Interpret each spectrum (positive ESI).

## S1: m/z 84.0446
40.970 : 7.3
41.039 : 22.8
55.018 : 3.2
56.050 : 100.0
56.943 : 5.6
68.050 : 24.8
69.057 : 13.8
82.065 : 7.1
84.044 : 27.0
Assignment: Ion formula C4H6NO+; adduct and structure open.
Peaks:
- 84.044 = precursor
- 56.050 = C3H6N+ (CO lost)
- 41.039 = C3H5+ (HNCO lost)

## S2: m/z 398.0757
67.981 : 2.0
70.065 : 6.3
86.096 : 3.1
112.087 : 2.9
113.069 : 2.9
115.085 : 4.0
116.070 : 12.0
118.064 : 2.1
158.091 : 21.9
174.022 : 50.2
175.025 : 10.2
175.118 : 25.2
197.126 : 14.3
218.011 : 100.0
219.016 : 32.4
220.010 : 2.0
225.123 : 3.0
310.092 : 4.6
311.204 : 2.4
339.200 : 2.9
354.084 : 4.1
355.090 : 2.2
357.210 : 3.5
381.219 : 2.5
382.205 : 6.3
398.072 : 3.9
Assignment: COc1ccc2nc(S(=O)Cc3ncc(C(=O)O)c(OC)c3C)[nH]c2c1; C17H17N3O5S, [M+Na]+. No standard was run.
Peaks:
- 174.022 = C6H8NO3S+
- 116.070 = C5H10NO2+
- 115.085 = C5H11N2O+
- 70.065 = C4H8N+

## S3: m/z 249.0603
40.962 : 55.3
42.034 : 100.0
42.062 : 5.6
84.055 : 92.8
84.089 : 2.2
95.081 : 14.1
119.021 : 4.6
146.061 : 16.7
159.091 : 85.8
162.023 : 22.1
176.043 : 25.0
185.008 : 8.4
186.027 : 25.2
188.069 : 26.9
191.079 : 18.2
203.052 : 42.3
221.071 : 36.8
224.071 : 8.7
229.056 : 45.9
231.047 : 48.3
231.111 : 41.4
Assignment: Unknown.

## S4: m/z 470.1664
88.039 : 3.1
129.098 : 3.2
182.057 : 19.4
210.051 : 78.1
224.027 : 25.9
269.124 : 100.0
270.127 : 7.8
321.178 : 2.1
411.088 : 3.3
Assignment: Unassigned.

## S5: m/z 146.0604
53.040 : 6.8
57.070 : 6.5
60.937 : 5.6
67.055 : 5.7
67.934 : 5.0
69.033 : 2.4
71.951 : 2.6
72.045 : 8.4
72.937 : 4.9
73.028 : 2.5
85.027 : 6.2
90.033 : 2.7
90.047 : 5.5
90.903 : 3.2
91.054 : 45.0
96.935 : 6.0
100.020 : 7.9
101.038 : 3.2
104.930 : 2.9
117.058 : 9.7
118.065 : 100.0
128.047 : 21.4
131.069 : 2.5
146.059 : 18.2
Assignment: Ion formula C9H8NO+; adduct and structure open.
Peaks:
- 146.059 = precursor
- 118.065 = C8H8N+ (CO lost)
- 91.054 = C7H7+ (C2HNO lost)

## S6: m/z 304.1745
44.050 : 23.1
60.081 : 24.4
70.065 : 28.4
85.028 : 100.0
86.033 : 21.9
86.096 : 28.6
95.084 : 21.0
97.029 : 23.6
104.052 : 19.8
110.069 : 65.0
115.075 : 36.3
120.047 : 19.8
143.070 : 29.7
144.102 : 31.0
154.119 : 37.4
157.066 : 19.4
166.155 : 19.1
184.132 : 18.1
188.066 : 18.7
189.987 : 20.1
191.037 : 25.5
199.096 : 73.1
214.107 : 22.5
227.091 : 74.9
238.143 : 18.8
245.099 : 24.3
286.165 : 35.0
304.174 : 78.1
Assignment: [M+H]+ of CAR 7:1;O2, C14H25NO6 (rule-based lipid annotation).
Peaks:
- 304.174 = precursor
- 286.165 = C14H24NO5+ (H2O lost)
- 238.143 = C13H20NO3+ (CH6O3 lost)
- 227.091 = C11H15O5+ (C3H11NO lost)
- 214.107 = C10H16NO4+ (C4H10O2 lost)
- 199.096 = C10H15O4+
- 184.132 = C10H18NO2+
- 157.066 = C11H9O+
- 144.102 = C7H14NO2+
- 143.070 = C7H11O3+
- 115.075 = C6H11O2+
- 97.029 = C5H5O2+
- 95.084 = C7H11+
- 86.096 = C5H12N+
- 85.028 = C4H5O2+
- 70.065 = C4H8N+
- 60.081 = C3H10N+
- 44.050 = C2H6N+

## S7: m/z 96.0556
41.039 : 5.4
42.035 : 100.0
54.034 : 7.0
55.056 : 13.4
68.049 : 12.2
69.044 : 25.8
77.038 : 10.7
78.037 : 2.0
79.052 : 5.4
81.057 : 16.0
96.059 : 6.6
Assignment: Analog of 3-Pyridinamine (Nc1cccnc1); mass difference +0.9952, +N -CH. (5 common, 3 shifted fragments) That gives C4H5N3 ([M+H]+). The link is tentative.
Peaks:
- 69.044 = C3H5N2+ (HCN lost)
- 54.034 = C3H4N+ (CH2N2 lost)
- 42.035 = C2H4N+ (C2H2N2 lost)
- 41.039 = C3H5+ (CHN3 lost)

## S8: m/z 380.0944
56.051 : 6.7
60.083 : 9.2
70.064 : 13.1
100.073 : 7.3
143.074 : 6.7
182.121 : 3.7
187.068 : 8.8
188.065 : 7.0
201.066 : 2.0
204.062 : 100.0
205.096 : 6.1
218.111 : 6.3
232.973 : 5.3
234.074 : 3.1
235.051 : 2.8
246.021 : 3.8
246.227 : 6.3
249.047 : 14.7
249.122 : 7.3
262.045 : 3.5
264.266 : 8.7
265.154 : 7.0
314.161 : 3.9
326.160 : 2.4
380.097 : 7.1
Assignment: Not annotated.

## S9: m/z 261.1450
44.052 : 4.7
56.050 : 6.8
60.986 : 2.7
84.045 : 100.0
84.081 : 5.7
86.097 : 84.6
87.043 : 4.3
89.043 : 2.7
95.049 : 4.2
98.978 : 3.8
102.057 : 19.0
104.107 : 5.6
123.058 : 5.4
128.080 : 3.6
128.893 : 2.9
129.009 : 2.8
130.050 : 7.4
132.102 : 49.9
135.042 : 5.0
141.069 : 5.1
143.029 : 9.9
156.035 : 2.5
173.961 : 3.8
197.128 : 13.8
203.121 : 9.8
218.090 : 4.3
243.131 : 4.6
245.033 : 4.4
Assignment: C11H21N2O5+; most likely C11H20N2O5 as [M+H]+. No structure assigned.
Peaks:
- 197.128 = C10H17N2O2+ (CH2O2 + H2O lost)
- 135.042 = C8H7O2+
- 132.102 = C6H14NO2+
- 130.050 = C5H8NO3+
- 104.107 = C5H14NO+
- 95.049 = C6H7O+
- 87.043 = C4H7O2+
- 86.097 = C5H12N+
- 84.081 = C5H10N+
- 84.045 = C4H6NO+
- 56.050 = C3H6N+
Candidates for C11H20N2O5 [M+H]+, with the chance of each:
- Glu-Leu, CC(C)CC(NC(=O)C(N)CCC(=O)O)C(=O)O 0.39
- something else 0.61

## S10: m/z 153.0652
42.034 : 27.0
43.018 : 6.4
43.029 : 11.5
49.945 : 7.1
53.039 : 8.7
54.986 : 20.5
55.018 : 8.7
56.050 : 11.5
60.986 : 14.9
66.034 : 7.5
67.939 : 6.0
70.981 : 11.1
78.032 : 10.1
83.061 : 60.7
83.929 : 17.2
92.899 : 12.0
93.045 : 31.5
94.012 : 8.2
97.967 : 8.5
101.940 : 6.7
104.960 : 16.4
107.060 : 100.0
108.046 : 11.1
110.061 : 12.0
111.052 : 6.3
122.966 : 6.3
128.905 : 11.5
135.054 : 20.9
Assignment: C7H9N2O2+; most likely C7H8N2O2 as [M+H]+. No structure assigned.
Peaks:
- 135.054 = C7H7N2O+ (H2O lost)
- 110.061 = C6H8NO+ (HNCO lost)
- 107.060 = C6H7N2+ (CH2O2 lost)
- 93.045 = C5H5N2+ (C2H4O2 lost)
- 83.061 = C4H7N2+ (C3H2O2 lost)
- 66.034 = C4H4N+ (C3H5NO2 lost)
- 56.050 = C3H6N+ (C4H3NO2 lost)
- 55.018 = C3H3O+ (C4H6N2O lost)
- 53.039 = C4H5+
- 43.018 = C2H3O+
- 42.034 = C2H4N+

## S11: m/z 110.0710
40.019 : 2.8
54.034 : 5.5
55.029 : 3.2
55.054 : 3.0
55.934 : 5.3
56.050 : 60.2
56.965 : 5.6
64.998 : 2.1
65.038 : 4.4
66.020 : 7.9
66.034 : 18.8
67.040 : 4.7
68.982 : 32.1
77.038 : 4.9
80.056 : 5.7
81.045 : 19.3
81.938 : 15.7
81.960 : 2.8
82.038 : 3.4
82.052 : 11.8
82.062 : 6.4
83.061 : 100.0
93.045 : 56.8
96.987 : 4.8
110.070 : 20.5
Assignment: Ion formula C5H8N3+; adduct and structure open.
Peaks:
- 110.070 = precursor
- 93.045 = C5H5N2+ (NH3 lost)
- 83.061 = C4H7N2+ (HCN lost)
- 81.045 = C4H5N2+ (CH3N lost)
- 66.034 = C4H4N+ (CH4N2 lost)
- 56.050 = C3H6N+ (C2H2N2 lost)
- 54.034 = C3H4N+ (C2H4N2 lost)

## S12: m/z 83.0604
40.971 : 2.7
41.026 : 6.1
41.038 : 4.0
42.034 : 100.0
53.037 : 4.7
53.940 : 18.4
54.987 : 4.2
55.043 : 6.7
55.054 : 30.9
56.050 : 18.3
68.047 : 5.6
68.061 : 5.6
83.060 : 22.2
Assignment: Ion formula C4H7N2+; adduct and structure open.
Peaks:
- 83.060 = precursor
- 56.050 = C3H6N+ (HCN lost)
- 42.034 = C2H4N+ (C2H3N lost)

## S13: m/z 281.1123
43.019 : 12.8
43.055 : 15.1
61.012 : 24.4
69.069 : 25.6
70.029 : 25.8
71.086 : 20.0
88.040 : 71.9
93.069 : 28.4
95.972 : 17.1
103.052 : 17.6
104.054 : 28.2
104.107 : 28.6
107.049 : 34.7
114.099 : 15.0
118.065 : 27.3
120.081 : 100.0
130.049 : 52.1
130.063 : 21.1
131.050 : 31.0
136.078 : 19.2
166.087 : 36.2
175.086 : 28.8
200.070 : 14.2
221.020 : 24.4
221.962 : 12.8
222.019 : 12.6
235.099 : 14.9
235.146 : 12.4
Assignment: Asp-Phe, NC(CC(=O)O)C(=O)NC(Cc1ccccc1)C(=O)O or a close isomer (C13H16N2O5, [M+H]+). Likely class: Carboxylic acids and derivatives.
Peaks:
- 200.070 = C12H10NO2+ (CH7NO3 lost)
- 175.086 = C10H11N2O+
- 166.087 = C9H12NO2+
- 131.050 = C9H7O+
- 130.049 = C5H8NO3+
- 120.081 = C8H10N+
- 118.065 = C8H8N+
- 107.049 = C7H7O+
- 93.069 = C7H9+
- 88.040 = C3H6NO2+
- 71.086 = C5H11+
- 70.029 = C3H4NO+
- 69.069 = C5H9+
- 43.055 = C3H7+
- 43.019 = C2H3O+
Candidates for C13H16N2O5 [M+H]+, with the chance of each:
- Asp-Phe, NC(CC(=O)O)C(=O)NC(Cc1ccccc1)C(=O)O 1.00
- something else 0.00

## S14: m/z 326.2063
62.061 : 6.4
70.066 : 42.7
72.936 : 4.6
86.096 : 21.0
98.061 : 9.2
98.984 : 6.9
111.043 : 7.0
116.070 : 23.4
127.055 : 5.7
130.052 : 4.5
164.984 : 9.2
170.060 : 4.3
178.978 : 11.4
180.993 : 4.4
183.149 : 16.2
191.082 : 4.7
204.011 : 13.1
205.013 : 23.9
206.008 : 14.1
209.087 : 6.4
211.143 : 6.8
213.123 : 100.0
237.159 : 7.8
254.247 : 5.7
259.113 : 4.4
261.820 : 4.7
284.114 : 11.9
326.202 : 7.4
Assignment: C16H28N3O4+; most likely C16H27N3O4 as [M+H]+. No structure assigned.
Peaks:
- 237.159 = C13H21N2O2+ (C3H7NO2 lost)
- 213.123 = C10H17N2O3+
- 211.143 = C11H19N2O2+
- 183.149 = C10H19N2O+
- 170.060 = C11H8NO+
- 127.055 = C10H7+
- 116.070 = C5H10NO2+
- 111.043 = C6H7O2+
- 98.061 = C5H8NO+
- 86.096 = C5H12N+
- 70.066 = C4H8N+
- 62.061 = C2H8NO+
Candidates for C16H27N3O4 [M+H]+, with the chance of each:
- Ile-Pro-Pro, CCC(C)C(N)C(=O)N1CCCC1C(=O)N1CCCC1C(=O)O 0.34
- Leu-Pro-Pro, CC(C)CC(N)C(=O)N1CCCC1C(=O)N1CCCC1C(=O)O 0.29
- something else 0.37

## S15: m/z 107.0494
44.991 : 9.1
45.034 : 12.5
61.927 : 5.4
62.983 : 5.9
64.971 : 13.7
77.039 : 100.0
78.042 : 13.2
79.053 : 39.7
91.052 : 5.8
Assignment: Ion formula C7H7O+; adduct and structure open.
Peaks:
- 79.053 = C6H7+ (CO lost)
- 77.039 = C6H5+ (CH2O lost)

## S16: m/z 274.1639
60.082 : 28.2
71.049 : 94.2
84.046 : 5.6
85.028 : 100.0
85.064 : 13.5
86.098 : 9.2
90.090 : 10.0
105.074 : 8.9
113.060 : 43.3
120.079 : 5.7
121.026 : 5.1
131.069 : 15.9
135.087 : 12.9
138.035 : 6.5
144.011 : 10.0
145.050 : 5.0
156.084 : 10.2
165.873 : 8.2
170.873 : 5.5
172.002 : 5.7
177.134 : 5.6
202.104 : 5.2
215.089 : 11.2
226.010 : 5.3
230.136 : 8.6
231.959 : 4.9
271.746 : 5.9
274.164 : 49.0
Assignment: CAR 6:1;O, C13H23NO5, [M+H]+; acylcarnitine by its class-specific fragments.
Peaks:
- 274.164 = precursor
- 215.089 = C10H15O5+ (C3H9N lost)
- 145.050 = C6H9O4+
- 113.060 = C6H9O2+
- 90.090 = C4H12NO+
- 85.064 = C5H9O+
- 85.028 = C4H5O2+
- 71.049 = C4H7O+
- 60.082 = C3H10N+

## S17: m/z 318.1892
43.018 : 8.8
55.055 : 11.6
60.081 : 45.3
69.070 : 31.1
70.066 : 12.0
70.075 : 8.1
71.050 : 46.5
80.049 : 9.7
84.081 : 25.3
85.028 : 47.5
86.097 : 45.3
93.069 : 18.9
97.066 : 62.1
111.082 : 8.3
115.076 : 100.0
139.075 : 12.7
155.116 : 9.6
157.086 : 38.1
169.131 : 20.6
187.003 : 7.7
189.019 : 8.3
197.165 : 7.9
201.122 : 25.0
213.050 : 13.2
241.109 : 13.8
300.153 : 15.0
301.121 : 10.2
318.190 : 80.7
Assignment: Level 3: CAR 8:1;O2 | C15H27NO6 | [M+H]+.
Peaks:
- 318.190 = precursor
- 157.086 = C8H13O3+
- 139.075 = C8H11O2+
- 115.076 = C6H11O2+
- 97.066 = C6H9O+
- 93.069 = C7H9+
- 86.097 = C5H12N+
- 85.028 = C4H5O2+
- 84.081 = C5H10N+
- 80.049 = C5H6N+
- 71.050 = C4H7O+
- 70.066 = C4H8N+
- 69.070 = C5H9+
- 60.081 = C3H10N+
- 55.055 = C4H7+
- 43.018 = C2H3O+

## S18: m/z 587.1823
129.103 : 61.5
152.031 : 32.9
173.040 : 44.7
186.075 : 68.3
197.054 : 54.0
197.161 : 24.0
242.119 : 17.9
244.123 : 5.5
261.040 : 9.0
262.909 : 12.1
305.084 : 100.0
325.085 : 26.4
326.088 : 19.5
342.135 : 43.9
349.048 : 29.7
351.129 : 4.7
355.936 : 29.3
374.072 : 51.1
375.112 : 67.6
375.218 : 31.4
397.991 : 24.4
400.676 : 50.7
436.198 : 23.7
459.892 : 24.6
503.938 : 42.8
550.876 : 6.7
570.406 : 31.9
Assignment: Not annotated.

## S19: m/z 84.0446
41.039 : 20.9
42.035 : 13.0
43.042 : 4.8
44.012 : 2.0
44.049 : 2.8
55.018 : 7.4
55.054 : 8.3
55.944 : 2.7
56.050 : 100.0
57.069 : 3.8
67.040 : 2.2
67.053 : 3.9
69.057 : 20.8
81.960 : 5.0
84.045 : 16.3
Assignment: Ion formula C4H6NO+; adduct and structure open.
Peaks:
- 84.045 = precursor
- 56.050 = C3H6N+ (CO lost)
- 55.018 = C3H3O+ (CH3N lost)
- 41.039 = C3H5+ (HNCO lost)

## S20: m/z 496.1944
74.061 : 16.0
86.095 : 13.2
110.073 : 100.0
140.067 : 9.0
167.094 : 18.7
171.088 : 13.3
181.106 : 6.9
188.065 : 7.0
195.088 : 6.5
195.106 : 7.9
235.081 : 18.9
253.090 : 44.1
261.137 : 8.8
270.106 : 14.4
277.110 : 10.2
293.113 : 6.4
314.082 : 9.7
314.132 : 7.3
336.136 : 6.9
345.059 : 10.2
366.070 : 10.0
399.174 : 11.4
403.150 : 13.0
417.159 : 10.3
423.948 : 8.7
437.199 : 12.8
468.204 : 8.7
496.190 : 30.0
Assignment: No annotation.

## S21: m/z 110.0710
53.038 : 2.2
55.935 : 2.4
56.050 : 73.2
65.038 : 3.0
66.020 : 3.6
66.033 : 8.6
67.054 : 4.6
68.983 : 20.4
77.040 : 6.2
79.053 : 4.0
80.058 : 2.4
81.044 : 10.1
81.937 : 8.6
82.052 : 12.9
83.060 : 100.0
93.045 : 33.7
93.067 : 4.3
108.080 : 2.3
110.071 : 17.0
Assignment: Ion formula C5H8N3+; adduct and structure open.
Peaks:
- 110.071 = precursor
- 93.045 = C5H5N2+ (NH3 lost)
- 83.060 = C4H7N2+ (HCN lost)
- 81.044 = C4H5N2+ (CH3N lost)
- 66.033 = C4H4N+ (CH4N2 lost)
- 56.050 = C3H6N+ (C2H2N2 lost)

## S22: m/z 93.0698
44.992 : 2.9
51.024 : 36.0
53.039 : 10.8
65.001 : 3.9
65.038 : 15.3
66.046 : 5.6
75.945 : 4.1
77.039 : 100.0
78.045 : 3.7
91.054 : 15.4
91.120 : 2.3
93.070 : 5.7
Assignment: Ion formula C7H9+; adduct and structure open.
Peaks:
- 93.070 = precursor
- 77.039 = C6H5+ (CH4 lost)
- 65.038 = C5H5+ (C2H4 lost)
- 53.039 = C4H5+ (C3H4 lost)
- 51.024 = C4H3+ (C3H6 lost)

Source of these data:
Organism: Homo sapiens
Acquired on: 6545 Q-TOF LC/MS
Title: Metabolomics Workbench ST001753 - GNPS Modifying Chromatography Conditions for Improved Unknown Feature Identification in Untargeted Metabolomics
Keywords: GNPS
